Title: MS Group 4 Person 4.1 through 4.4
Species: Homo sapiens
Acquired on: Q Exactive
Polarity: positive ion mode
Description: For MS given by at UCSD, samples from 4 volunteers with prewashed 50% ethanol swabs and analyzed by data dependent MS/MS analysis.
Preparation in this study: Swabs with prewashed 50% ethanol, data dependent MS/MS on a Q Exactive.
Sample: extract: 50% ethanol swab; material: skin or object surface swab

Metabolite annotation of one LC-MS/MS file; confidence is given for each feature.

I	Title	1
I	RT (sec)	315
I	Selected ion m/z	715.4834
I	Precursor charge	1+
81.070,0.03
83.086,0.02
85.102,0.02
87.045,0.08 (C4H7O2+)
88.076,0.10
89.060,0.45 (C4H9O2+)
93.070,0.02
95.086,0.04
97.102,0.03
99.044,0.02
101.060,0.07 (C5H9O2+)
106.087,0.27
107.085,0.03
109.101,0.03
121.065,0.02
125.096,0.05 (C8H13O+)
133.086,0.35 (C6H13O3+)
134.089,0.02
142.939,0.02
145.086,0.05 (C7H13O3+)
177.112,0.08 (C8H17O4+)
189.112,0.05 (C9H17O4+)
227.128,0.05 (C12H19O4+)
227.200,1.00 (C14H27O2+)
228.204,0.16
255.232,0.07 (C16H31O2+)
316.284,0.14
317.287,0.05
341.266,0.04
399.178,0.03
443.205,0.29
ID: Ion formula C35H71O14+; adduct and structure open. This ion alone may not settle the call.

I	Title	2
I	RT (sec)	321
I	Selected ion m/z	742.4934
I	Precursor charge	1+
87.044,0.05 (C4H7O2+)
89.060,0.13 (C4H9O2+)
95.086,0.02
99.044,0.04 (C5H7O2+)
111.044,0.03
125.096,0.02
133.086,0.08 (C6H13O3+)
155.070,0.03
227.128,0.04
227.200,1.00 (C14H27O2+)
228.204,0.17
ID: C36H72NO14+; most likely C36H68O14 as [M+NH4]+. No structure assigned.

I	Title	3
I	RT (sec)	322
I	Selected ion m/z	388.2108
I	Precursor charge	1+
81.070,0.11 (C6H9+)
83.086,0.10 (C6H11+)
89.060,0.07
93.070,0.07 (C7H9+)
95.086,0.14 (C7H11+)
97.102,0.14 (C7H13+)
99.082,0.04
105.034,0.28 (C7H5O+)
105.071,0.04
107.086,0.10 (C8H11+)
109.066,0.04
109.103,0.10
111.082,0.04
111.118,0.04
119.087,0.04
121.101,0.06 (C9H13+)
123.118,0.04
125.096,0.10 (C8H13O+)
133.087,0.04
133.101,0.07 (C10H13+)
135.117,0.06 (C10H15+)
145.103,0.04
147.119,0.05
149.134,0.04
159.117,0.05 (C12H15+)
161.135,0.04
163.075,1.00 (C10H11O2+)
164.079,0.11
189.113,0.05 (C9H17O4+)
227.200,0.10
245.230,0.05
254.251,0.04
255.231,0.20
256.239,0.05
263.236,0.08
269.248,0.09
ID: Ion formula C22H30NO5+; adduct and structure open.
